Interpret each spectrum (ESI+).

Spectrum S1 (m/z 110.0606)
    x=55.055 ab=18 id=C4H7+ (C2HNO lost)
    x=65.039 ab=9 id=C5H5+ (CH3NO lost)
    x=67.042 ab=7
    x=67.055 ab=5 id=C5H7+ (HNCO lost)
    x=68.050 ab=14 id=C4H6N+ (C2H2O lost)
    x=69.034 ab=5 id=C4H5O+ (C2H3N lost)
    x=69.046 ab=8
    x=69.071 ab=6
    x=70.041 ab=9
    x=80.050 ab=5 id=C5H6N+ (CH2O lost)
    x=82.053 ab=6
    x=82.066 ab=37 id=C5H8N+ (CO lost)
    x=83.050 ab=38 id=C5H7O+ (HCN lost)
    x=83.061 ab=14
    x=93.046 ab=20
    x=110.061 ab=1000 id=C6H8NO+ (precursor)
-> Composition C6H8NO+; not identified further. Elutes at 1338 s.

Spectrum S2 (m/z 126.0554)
    x=80.050 ab=21 id=C5H6N+ (CH2O2 lost)
    x=81.035 ab=15 id=C5H5O+ (CH3NO lost)
    x=98.061 ab=9 id=C5H8NO+ (CO lost)
    x=108.045 ab=166 id=C6H6NO+ (H2O lost)
    x=109.029 ab=8 id=C6H5O2+ (NH3 lost)
    x=109.048 ab=19
    x=109.077 ab=9
    x=126.056 ab=1000 id=C6H8NO2+ (precursor)
-> Composition C6H8NO2+; not identified further. Possibly formed in the source. Elutes at 1339 s.

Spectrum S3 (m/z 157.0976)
    x=70.066 ab=179 id=C4H8N+ (C3H5NO2 lost)
    x=84.082 ab=262 id=C5H10N+ (C2H3NO2 lost)
    x=85.029 ab=112 id=C4H5O2+ (C3H8N2 lost)
    x=94.066 ab=126 id=C6H8N+ (CH5NO2 lost)
    x=95.050 ab=193 id=C6H7O+ (CH6N2O lost)
    x=95.061 ab=260 id=C5H7N2+ (C2H6O2 lost)
    x=96.045 ab=105 id=C5H6NO+ (C2H7NO lost)
    x=98.061 ab=331 id=C5H8NO+ (C2H5NO lost)
    x=100.076 ab=161 id=C5H10NO+ (C2H3NO lost)
    x=102.092 ab=296 id=C5H12NO+ (C2HNO lost)
    x=109.077 ab=181 id=C6H9N2+ (CH4O2 lost)
    x=112.076 ab=491 id=C6H10NO+ (CH3NO lost)
    x=116.071 ab=181 id=C5H10NO2+ (C2H3N lost)
    x=121.077 ab=283 id=C7H9N2+ (2 H2O lost)
    x=139.087 ab=1000 id=C7H11N2O+ (H2O lost)
    x=140.071 ab=345 id=C7H10NO2+ (NH3 lost)
    x=141.066 ab=154 id=C6H9N2O2+ (CH4 lost)
    x=157.097 ab=818 id=C7H13N2O2+ (precursor)
-> Composition C7H13N2O2+; not identified further. Elutes at 1322 s.

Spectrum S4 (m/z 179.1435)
    x=67.055 ab=527 id=C5H7+
    x=79.055 ab=281 id=C6H7+
    x=81.071 ab=566 id=C6H9+ (C6H10O lost)
    x=84.045 ab=258
    x=85.029 ab=192
    x=95.086 ab=488 id=C7H11+ (C5H8O lost)
    x=97.065 ab=157 id=C6H9O+ (C6H10 lost)
    x=119.086 ab=161 id=C9H11+ (C3H8O lost)
    x=133.101 ab=197 id=C10H13+ (C2H6O lost)
    x=134.060 ab=219
    x=138.055 ab=164
    x=152.071 ab=289
    x=161.072 ab=250
    x=161.133 ab=316 id=C12H17+ (H2O lost)
    x=162.055 ab=157
    x=162.076 ab=416
    x=162.092 ab=218
    x=179.143 ab=1000 id=C12H19O+ (precursor)
-> Composition C12H19O+; not identified further. Elutes at 1309 s.

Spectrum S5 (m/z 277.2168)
    x=67.055 ab=212 id=C5H7+
    x=79.055 ab=211 id=C6H7+
    x=81.071 ab=256 id=C6H9+
    x=91.055 ab=119 id=C7H7+
    x=93.071 ab=455 id=C7H9+
    x=95.086 ab=257 id=C7H11+
    x=105.071 ab=101 id=C8H9+
    x=107.086 ab=234 id=C8H11+
    x=109.102 ab=163 id=C8H13+
    x=119.086 ab=109 id=C9H11+
    x=121.102 ab=219 id=C9H13+
    x=123.117 ab=97 id=C9H15+
    x=135.118 ab=246 id=C10H15+
    x=147.117 ab=56 id=C11H15+
    x=149.133 ab=105 id=C11H17+
    x=161.133 ab=55 id=C12H17+
    x=259.206 ab=108
    x=277.217 ab=1000 id=C18H29O2+ (precursor)
-> Composition C18H29O2+; not identified further. Elutes at 1313 s.

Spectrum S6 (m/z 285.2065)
    x=57.071 ab=194 id=C4H9+
    x=67.055 ab=1000 id=C5H7+
    x=69.071 ab=116 id=C5H9+
    x=73.029 ab=94 id=C3H5O2+
    x=81.071 ab=406 id=C6H9+
    x=83.086 ab=52 id=C6H11+
    x=85.066 ab=777 id=C5H9O+
    x=93.071 ab=73 id=C7H9+
    x=95.050 ab=200 id=C6H7O+
    x=95.086 ab=517 id=C7H11+
    x=96.868 ab=55
    x=113.060 ab=458 id=C6H9O2+
    x=131.071 ab=785 id=C6H11O3+
    x=135.044 ab=253 id=C8H7O2+
    x=225.126 ab=66
    x=240.234 ab=384
    x=240.269 ab=105
    x=245.065 ab=62
-> Composition C16H29O4+; not identified further. Elutes at 1329 s.

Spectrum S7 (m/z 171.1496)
    x=55.055 ab=77 id=C4H7+
    x=72.045 ab=761 id=C3H6NO+ (C6H13N lost)
    x=83.086 ab=222 id=C6H11+ (C3H8N2O lost)
    x=89.072 ab=940 id=C3H9N2O+ (C6H10 lost)
    x=98.061 ab=69 id=C5H8NO+ (C4H11N lost)
    x=111.056 ab=122
    x=126.055 ab=436
    x=130.087 ab=59
    x=141.066 ab=41
    x=144.066 ab=54
    x=153.066 ab=116
    x=153.103 ab=51
    x=154.086 ab=41
    x=171.150 ab=1000 id=C9H19N2O+ (precursor)
-> C9H19N2O+; most likely C9H18N2O as [M+H]+. No structure assigned. Elutes at 1341 s.
Candidates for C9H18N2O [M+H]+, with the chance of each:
3-Cyclohexyl-1,1-dimethylurea, CN(C)C(=O)NC1CCCCC1: 20%
not listed: 80%

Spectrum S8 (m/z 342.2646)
    x=69.071 ab=78 id=C5H9+
    x=81.071 ab=52 id=C6H9+
    x=95.086 ab=103 id=C7H11+
    x=111.045 ab=80 id=C6H7O2+
    x=125.060 ab=86 id=C7H9O2+
    x=240.233 ab=408 id=C15H30NO+
    x=251.201 ab=179 id=C16H27O2+ (C3H9NO2 lost)
    x=279.196 ab=439 id=C17H27O3+ (C2H9NO lost)
    x=280.200 ab=103
    x=297.207 ab=1000 id=C17H29O4+ (C2H7N lost)
    x=298.210 ab=253
    x=301.140 ab=66
    x=342.266 ab=107 id=C19H36NO4+ (precursor)
-> Composition C19H36NO4+; not identified further. Elutes at 1297 s.

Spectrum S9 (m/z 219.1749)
    x=81.034 ab=32 id=C5H5O+
    x=91.055 ab=47 id=C7H7+
    x=106.065 ab=94
    x=117.070 ab=105 id=C9H9+
    x=119.086 ab=41 id=C9H11+
    x=121.101 ab=35 id=C9H13+ (C6H10O lost)
    x=133.101 ab=36 id=C10H13+ (C5H10O lost)
    x=158.072 ab=35
    x=161.060 ab=32
    x=161.097 ab=37 id=C11H13O+ (C4H10 lost)
    x=161.133 ab=29 id=C12H17+ (C3H6O lost)
    x=173.072 ab=31
    x=174.091 ab=34
    x=177.128 ab=37 id=C12H17O+ (C3H6 lost)
    x=201.127 ab=32
    x=203.143 ab=200 id=C14H19O+ (CH4 lost)
    x=205.159 ab=144 id=C14H21O+ (CH2 lost)
    x=219.175 ab=1000 id=C15H23O+ (precursor)
-> Composition C15H23O+; not identified further. Elutes at 1314 s.
Candidates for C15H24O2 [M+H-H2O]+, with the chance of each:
3,5-Di-tert-butyl-4-hydroxybenzyl alcohol, CC(C)(C)c1cc(CO)cc(C(C)(C)C)c1O: 7%
2,6-di-tert-butyl-4-methoxyphenol, COc1cc(C(C)(C)C)c(O)c(C(C)(C)C)c1: 4%
not listed: 89%

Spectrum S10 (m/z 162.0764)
    x=58.030 ab=139 id=C2H4NO+
    x=60.045 ab=489 id=C2H6NO+
    x=69.034 ab=101 id=C4H5O+ (C2H7NO3 lost)
    x=72.045 ab=104 id=C3H6NO+ (C3H6O3 lost)
    x=81.034 ab=83 id=C5H5O+ (CH7NO3 lost)
    x=84.045 ab=145 id=C4H6NO+ (C2H6O3 lost)
    x=85.029 ab=477 id=C4H5O2+ (C2H7NO2 lost)
    x=86.024 ab=359 id=C3H4NO2+ (C3H8O2 lost)
    x=97.029 ab=128 id=C5H5O2+ (CH7NO2 lost)
    x=98.061 ab=232 id=C5H8NO+ (CH2O2 + H2O lost)
    x=103.040 ab=62 id=C4H7O3+ (C2H5NO lost)
    x=114.056 ab=56 id=C5H8NO2+ (CH4O2 lost)
    x=116.071 ab=279 id=C5H10NO2+ (CH2O2 lost)
    x=126.055 ab=278 id=C6H8NO2+ (2 H2O lost)
    x=127.040 ab=71 id=C6H7O3+ (H2O + NH3 lost)
    x=144.066 ab=1000 id=C6H10NO3+ (H2O lost)
    x=145.069 ab=87
    x=162.077 ab=599 id=C6H12NO4+ (precursor)
-> Composition C6H12NO4+; not identified further. Elutes at 1325 s.
Candidates, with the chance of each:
2-amino-3,4,5,6-tetrahydroxyhexanal, NC(C=O)C(O)C(O)C(O)CO as [M+H-H2O]+: 11%
Glucosamine, NC1C(O)OC(CO)C(O)C1O as [M+H-H2O]+: 5%
3-amino-2,3-dideoxy-scyllo-inosose, NC1CC(=O)C(O)C(O)C1O as [M+H]+: 3%
not listed: 81%

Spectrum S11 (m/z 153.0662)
    x=58.066 ab=50
    x=59.074 ab=48
    x=80.050 ab=158 id=C5H6N+ (C2H3NO2 lost)
    x=98.061 ab=71 id=C5H8NO+ (C2HNO lost)
    x=107.061 ab=156 id=C6H7N2+ (CH2O2 lost)
    x=108.045 ab=694 id=C6H6NO+ (CH3NO lost)
    x=108.081 ab=45
    x=111.056 ab=59 id=C5H7N2O+ (C2H2O lost)
    x=112.040 ab=43 id=C5H6NO2+ (C2H3N lost)
    x=113.035 ab=46 id=C4H5N2O2+ (C3H4 lost)
    x=125.072 ab=431 id=C6H9N2O+ (CO lost)
    x=126.056 ab=1000 id=C6H8NO2+ (HCN lost)
    x=135.056 ab=210 id=C7H7N2O+ (H2O lost)
    x=135.092 ab=111
    x=136.039 ab=47 id=C7H6NO2+ (NH3 lost)
    x=136.076 ab=148
    x=153.066 ab=327 id=C7H9N2O2+ (precursor)
-> Composition C7H9N2O2+; not identified further. Elutes at 1302 s.

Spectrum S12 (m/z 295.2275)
    x=55.055 ab=241 id=C4H7+
    x=67.055 ab=433 id=C5H7+
    x=69.071 ab=467 id=C5H9+
    x=71.086 ab=261 id=C5H11+
    x=79.055 ab=273 id=C6H7+
    x=81.071 ab=801 id=C6H9+
    x=83.086 ab=840 id=C6H11+
    x=91.055 ab=274 id=C7H7+
    x=93.071 ab=448 id=C7H9+
    x=95.086 ab=717 id=C7H11+
    x=107.086 ab=240 id=C8H11+
    x=111.081 ab=308 id=C7H11O+
    x=123.081 ab=278 id=C8H11O+
    x=165.128 ab=538 id=C11H17O+
    x=175.097 ab=585
    x=277.217 ab=817 id=C18H29O2+ (H2O lost)
    x=278.220 ab=240
    x=295.227 ab=1000 id=C18H31O3+ (precursor)
-> Composition C18H31O3+; not identified further. Elutes at 1310 s.

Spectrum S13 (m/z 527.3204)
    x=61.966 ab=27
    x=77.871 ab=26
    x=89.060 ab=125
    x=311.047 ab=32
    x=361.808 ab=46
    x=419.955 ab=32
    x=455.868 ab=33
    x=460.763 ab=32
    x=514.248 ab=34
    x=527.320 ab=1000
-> Unassigned. Elutes at 1300 s.

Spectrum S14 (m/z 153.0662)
    x=58.066 ab=64
    x=59.074 ab=63
    x=80.050 ab=137 id=C5H6N+ (C2H3NO2 lost)
    x=95.061 ab=61 id=C5H7N2+ (C2H2O2 lost)
    x=98.061 ab=75 id=C5H8NO+ (C2HNO lost)
    x=107.061 ab=182 id=C6H7N2+ (CH2O2 lost)
    x=108.045 ab=701 id=C6H6NO+ (CH3NO lost)
    x=109.077 ab=62 id=C6H9N2+ (CO2 lost)
    x=110.061 ab=55 id=C6H8NO+ (HNCO lost)
    x=111.056 ab=87 id=C5H7N2O+ (C2H2O lost)
    x=113.035 ab=59 id=C4H5N2O2+ (C3H4 lost)
    x=125.072 ab=475 id=C6H9N2O+ (CO lost)
    x=126.056 ab=1000 id=C6H8NO2+ (HCN lost)
    x=135.056 ab=242 id=C7H7N2O+ (H2O lost)
    x=135.092 ab=136
    x=136.040 ab=72 id=C7H6NO2+ (NH3 lost)
    x=136.076 ab=173
    x=153.066 ab=446 id=C7H9N2O2+ (precursor)
-> Composition C7H9N2O2+; not identified further. Elutes at 1350 s.

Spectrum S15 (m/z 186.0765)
    x=80.050 ab=186 id=C5H6N+
    x=81.034 ab=152 id=C5H5O+
    x=83.086 ab=268 id=C6H11+
    x=84.045 ab=146 id=C4H6NO+
    x=88.022 ab=887
    x=96.045 ab=101 id=C5H6NO+ (C3H6O3 lost)
    x=98.061 ab=135 id=C5H8NO+ (C3H4O3 lost)
    x=109.077 ab=256
    x=122.061 ab=314 id=C7H8NO+ (CH2O2 + H2O lost)
    x=126.056 ab=607 id=C6H8NO2+ (C2H4O2 lost)
    x=138.055 ab=116 id=C7H8NO2+ (CH4O2 lost)
    x=144.066 ab=1000 id=C6H10NO3+ (C2H2O lost)
    x=145.069 ab=117
    x=146.081 ab=103
    x=151.087 ab=116
    x=168.066 ab=145 id=C8H10NO3+ (H2O lost)
    x=169.098 ab=228
    x=186.077 ab=514 id=C8H12NO4+ (precursor)
-> Composition C8H12NO4+; not identified further. Elutes at 1318 s.
Candidates, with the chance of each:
N-Acetyl-D-Mannosamine, CC(=O)NC(C=O)C(O)C(O)C(O)CO as [M+H-2H2O]+: 22%
2-Acetamidoglucal, CC(=O)NC1=COC(CO)C(O)C1O as [M+H-H2O]+: 6%
CC(=O)NC1C2OCC(O2)C(O)C1O as [M+H-H2O]+: 4%
not listed: 68%

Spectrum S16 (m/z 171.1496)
    x=55.055 ab=76 id=C4H7+
    x=70.066 ab=39 id=C4H8N+
    x=72.045 ab=766 id=C3H6NO+ (C6H13N lost)
    x=73.049 ab=37
    x=83.086 ab=236 id=C6H11+ (C3H8N2O lost)
    x=89.072 ab=874 id=C3H9N2O+ (C6H10 lost)
    x=90.075 ab=50
    x=98.061 ab=71 id=C5H8NO+ (C4H11N lost)
    x=111.056 ab=105
    x=126.056 ab=477
    x=130.087 ab=46
    x=141.067 ab=42
    x=144.066 ab=50
    x=153.066 ab=118
    x=153.103 ab=40
    x=171.150 ab=1000 id=C9H19N2O+ (precursor)
-> C9H19N2O+; most likely C9H18N2O as [M+H]+. No structure assigned. Elutes at 1295 s.
Candidates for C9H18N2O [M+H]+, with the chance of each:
3-Cyclohexyl-1,1-dimethylurea, CN(C)C(=O)NC1CCCCC1: 20%
not listed: 80%

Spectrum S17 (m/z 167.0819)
    x=80.050 ab=64 id=C5H6N+ (C3H5NO2 lost)
    x=84.960 ab=492
    x=98.061 ab=72 id=C5H8NO+ (C3H3NO lost)
    x=102.971 ab=179
    x=107.061 ab=63 id=C6H7N2+ (C2H4O2 lost)
    x=107.086 ab=78
    x=108.045 ab=251 id=C6H6NO+ (C2H5NO lost)
    x=120.981 ab=163
    x=121.077 ab=162 id=C7H9N2+ (CH2O2 lost)
    x=122.061 ab=167 id=C7H8NO+ (CH3NO lost)
    x=125.071 ab=124 id=C6H9N2O+ (C2H2O lost)
    x=126.055 ab=1000 id=C6H8NO2+ (C2H3N lost)
    x=127.040 ab=379
    x=127.059 ab=74
    x=140.071 ab=80 id=C7H10NO2+ (HCN lost)
    x=149.071 ab=211 id=C8H9N2O+ (H2O lost)
    x=150.056 ab=170 id=C8H8NO2+ (NH3 lost)
    x=167.082 ab=462 id=C8H11N2O2+ (precursor)
-> Composition C8H11N2O2+; not identified further. Elutes at 1325 s.

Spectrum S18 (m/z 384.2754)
    x=60.045 ab=649 id=C2H6NO+
    x=67.055 ab=105 id=C5H7+
    x=71.086 ab=303 id=C5H11+
    x=81.071 ab=168 id=C6H9+
    x=88.040 ab=198 id=C3H6NO2+
    x=91.055 ab=64 id=C7H7+
    x=93.071 ab=62 id=C7H9+
    x=95.086 ab=127 id=C7H11+
    x=99.081 ab=234 id=C6H11O+
    x=105.071 ab=61 id=C8H9+
    x=106.051 ab=1000 id=C3H8NO3+
    x=147.117 ab=201 id=C11H15+
    x=165.128 ab=59 id=C11H17O+
    x=279.233 ab=228 id=C18H31O2+
    x=280.236 ab=58
    x=366.265 ab=414 id=C21H36NO4+ (H2O lost)
    x=367.268 ab=105
    x=384.276 ab=561 id=C21H38NO5+ (precursor)
-> C21H38NO5+; most likely C21H37NO5 as [M+H]+. No structure assigned. Elutes at 1308 s.

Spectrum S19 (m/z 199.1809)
    x=72.045 ab=68 id=C3H6NO+
    x=74.097 ab=1000 id=C4H12N+
    x=75.101 ab=51
    x=83.086 ab=71 id=C6H11+
    x=90.977 ab=112
    x=100.076 ab=308 id=C5H10NO+ (C6H13N lost)
    x=109.077 ab=58 id=C6H9N2+ (C5H14O lost)
    x=158.155 ab=42 id=C9H20NO+ (C2H3N lost)
    x=163.087 ab=61
    x=181.098 ab=53
    x=199.181 ab=354 id=C11H23N2O+ (precursor)
-> C11H23N2O+; most likely C11H22N2O as [M+H]+. No structure assigned. Likely class: Organic carbonic acids and derivatives. Elutes at 1323 s.
Candidates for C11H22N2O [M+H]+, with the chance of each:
3-cyclohexyl-1,1-diethylurea, CCN(CC)C(=O)NC1CCCCC1: 17%
3-(cyclopentylmethyl)-1,1-diethylurea, CCN(CC)C(=O)NCC1CCCC1: 5%
not listed: 78%

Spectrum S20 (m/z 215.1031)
    x=72.082 ab=154 id=C4H10N+
    x=74.097 ab=798 id=C4H12N+
    x=80.050 ab=237 id=C5H6N+
    x=81.034 ab=244 id=C5H5O+
    x=83.086 ab=175 id=C6H11+
    x=98.985 ab=824
    x=109.076 ab=175 id=C6H9N2+
    x=116.053 ab=213
    x=125.072 ab=293 id=C6H9N2O+ (C3H6O3 lost)
    x=137.071 ab=1000 id=C7H9N2O+ (C2H6O3 lost)
    x=151.087 ab=160 id=C8H11N2O+ (CH2O2 + H2O lost)
    x=179.082 ab=434 id=C9H11N2O2+ (2 H2O lost)
    x=187.086 ab=156
    x=188.071 ab=161
    x=197.093 ab=383 id=C9H13N2O3+ (H2O lost)
    x=197.129 ab=152
    x=198.077 ab=168 id=C9H12NO4+ (NH3 lost)
    x=215.103 ab=943 id=C9H15N2O4+ (precursor)
-> C9H15N2O4+; most likely C9H14N2O4 as [M+H]+. No structure assigned. Likely class: Diazines. Elutes at 1332 s.
Candidates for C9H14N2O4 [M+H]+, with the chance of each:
1-(5-methylpyrazin-2-yl)butane-1,2,3,4-tetrol, Cc1cnc(C(O)C(O)C(O)CO)cn1: 5%
1-(6-methylpyrazin-2-yl)butane-1,2,3,4-tetrol, Cc1cncc(C(O)C(O)C(O)CO)n1: 5%
not listed: 90%

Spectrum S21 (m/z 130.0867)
    x=84.082 ab=1000 id=C5H10N+ (CH2O2 lost)
    x=85.085 ab=98
    x=130.087 ab=477 id=C6H12NO2+ (precursor)
-> Composition C6H12NO2+; not identified further. Elutes at 1302 s.

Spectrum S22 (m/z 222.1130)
    x=58.066 ab=509 id=C3H8N+
    x=59.074 ab=68
    x=81.034 ab=80 id=C5H5O+
    x=91.055 ab=288 id=C7H7+
    x=96.081 ab=62 id=C6H10N+
    x=107.050 ab=69 id=C7H7O+
    x=118.042 ab=96 id=C8H6O+•
    x=119.050 ab=569 id=C8H7O+
    x=135.045 ab=310 id=C8H7O2+ (C4H9NO lost)
    x=149.024 ab=38 id=C8H5O3+ (C4H11N lost)
    x=158.973 ab=121
    x=163.039 ab=109 id=C9H7O3+ (C3H9N lost)
    x=176.071 ab=38 id=C10H10NO2+ (C2H6O lost)
    x=178.123 ab=418 id=C11H16NO+ (CO2 lost)
    x=179.126 ab=77
    x=187.087 ab=89
    x=205.098 ab=229
    x=222.113 ab=1000 id=C12H16NO3+ (precursor)
-> Composition C12H16NO3+; not identified further. Elutes at 1305 s.

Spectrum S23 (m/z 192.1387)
    x=58.066 ab=125 id=C3H8N+
    x=81.071 ab=38 id=C6H9+
    x=86.061 ab=54 id=C4H8NO+
    x=91.055 ab=68 id=C7H7+
    x=95.086 ab=30 id=C7H11+ (C5H7NO lost)
    x=98.061 ab=79 id=C5H8NO+ (C7H10 lost)
    x=105.070 ab=365 id=C8H9+ (C4H9NO lost)
    x=108.045 ab=61 id=C6H6NO+ (C6H12 lost)
    x=119.050 ab=283 id=C8H7O+ (C4H11N lost)
    x=126.055 ab=48
    x=128.020 ab=126
    x=133.065 ab=697 id=C9H9O+ (C3H9N lost)
    x=133.102 ab=57 id=C10H13+ (C2H5NO lost)
    x=134.069 ab=72
    x=146.030 ab=30
    x=164.071 ab=52
    x=175.087 ab=66
    x=192.139 ab=1000 id=C12H18NO+ (precursor)
-> Composition C12H18NO+; not identified further. Elutes at 1337 s.

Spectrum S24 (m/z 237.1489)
    x=57.071 ab=1000 id=C4H9+
    x=58.074 ab=77
    x=81.034 ab=60 id=C5H5O+
    x=81.071 ab=65 id=C6H9+
    x=93.070 ab=66 id=C7H9+
    x=95.086 ab=70 id=C7H11+
    x=109.102 ab=64 id=C8H13+
    x=123.081 ab=82 id=C8H11O+
    x=127.076 ab=125 id=C7H11O2+
    x=135.081 ab=110 id=C9H11O+
    x=141.091 ab=73 id=C8H13O2+ (C6H8O lost)
    x=153.091 ab=291 id=C9H13O2+ (C5H8O lost)
    x=197.154 ab=146
    x=209.154 ab=84 id=C13H21O2+ (CO lost)
    x=219.114 ab=92
    x=219.138 ab=113
    x=220.098 ab=70
    x=237.149 ab=601 id=C14H21O3+ (precursor)
-> Composition C14H21O3+; not identified further. Elutes at 1327 s.

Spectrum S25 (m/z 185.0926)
    x=84.045 ab=116 id=C4H6NO+
    x=95.061 ab=74 id=C5H7N2+ (C3H6O3 lost)
    x=98.061 ab=171 id=C5H8NO+ (C3H5NO2 lost)
    x=107.061 ab=186 id=C6H7N2+ (C2H6O3 lost)
    x=121.077 ab=226 id=C7H9N2+ (CH2O2 + H2O lost)
    x=121.967 ab=124
    x=122.061 ab=218 id=C7H8NO+ (CH5NO2 lost)
    x=123.056 ab=63 id=C6H7N2O+ (C2H6O2 lost)
    x=125.071 ab=64 id=C6H9N2O+ (C2H4O2 lost)
    x=126.056 ab=549 id=C6H8NO2+ (C2H5NO lost)
    x=137.071 ab=114 id=C7H9N2O+ (CH4O2 lost)
    x=138.055 ab=104 id=C7H8NO2+ (CH5NO lost)
    x=144.066 ab=1000 id=C6H10NO3+ (C2H3N lost)
    x=149.071 ab=386 id=C8H9N2O+ (2 H2O lost)
    x=150.055 ab=106 id=C8H8NO2+ (H2O + NH3 lost)
    x=167.082 ab=350 id=C8H11N2O2+ (H2O lost)
    x=168.066 ab=142 id=C8H10NO3+ (NH3 lost)
    x=185.093 ab=353 id=C8H13N2O3+ (precursor)
-> Composition C8H13N2O3+; not identified further. Elutes at 1311 s.

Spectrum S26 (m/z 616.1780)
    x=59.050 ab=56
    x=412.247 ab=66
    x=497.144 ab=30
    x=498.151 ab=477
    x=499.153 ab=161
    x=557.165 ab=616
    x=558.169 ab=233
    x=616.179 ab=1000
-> Unknown. Elutes at 1320 s.

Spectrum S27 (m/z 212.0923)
    x=69.071 ab=171 id=C5H9+
    x=70.066 ab=144 id=C4H8N+
    x=83.086 ab=210 id=C6H11+
    x=88.076 ab=1000 id=C4H10NO+
    x=91.055 ab=392 id=C7H7+
    x=97.102 ab=69 id=C7H13+
    x=98.061 ab=375 id=C5H8NO+
    x=123.092 ab=116
    x=126.055 ab=138 id=C6H8NO2+ (C4H6O2 lost)
    x=138.092 ab=116 id=C8H12NO+ (C2H2O3 lost)
    x=149.071 ab=69
    x=152.071 ab=133 id=C8H10NO2+ (C2H4O2 lost)
    x=166.087 ab=113 id=C9H12NO2+ (CH2O2 lost)
    x=177.103 ab=188
    x=185.072 ab=134
    x=194.082 ab=299 id=C10H12NO3+ (H2O lost)
    x=195.114 ab=206
    x=212.092 ab=346 id=C10H14NO4+ (precursor)
-> Composition C10H14NO4+; not identified further. Elutes at 1304 s.

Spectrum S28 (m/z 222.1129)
    x=58.066 ab=508 id=C3H8N+
    x=81.034 ab=96 id=C5H5O+
    x=91.055 ab=283 id=C7H7+
    x=93.071 ab=71 id=C7H9+
    x=118.042 ab=99 id=C8H6O+•
    x=119.050 ab=537 id=C8H7O+
    x=135.045 ab=321 id=C8H7O2+ (C4H9NO lost)
    x=145.076 ab=86
    x=149.024 ab=112 id=C8H5O3+ (C4H11N lost)
    x=158.972 ab=93
    x=163.040 ab=176 id=C9H7O3+ (C3H9N lost)
    x=176.071 ab=47 id=C10H10NO2+ (C2H6O lost)
    x=177.102 ab=52
    x=178.123 ab=371 id=C11H16NO+ (CO2 lost)
    x=179.126 ab=55
    x=187.087 ab=106
    x=205.098 ab=293
    x=222.113 ab=1000 id=C12H16NO3+ (precursor)
-> Composition C12H16NO3+; not identified further. Elutes at 1351 s.

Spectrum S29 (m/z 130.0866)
    x=84.082 ab=1000 id=C5H10N+ (CH2O2 lost)
    x=85.085 ab=92
    x=91.055 ab=92
    x=130.087 ab=444 id=C6H12NO2+ (precursor)
-> C6H12NO2+; most likely C6H11NO2 as [M+H]+. No structure assigned. Elutes at 1347 s.

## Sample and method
Organism or sample type: Cyrtopodium glutiniferum
Mass spectrometer: Q Exactive Plus
Preparation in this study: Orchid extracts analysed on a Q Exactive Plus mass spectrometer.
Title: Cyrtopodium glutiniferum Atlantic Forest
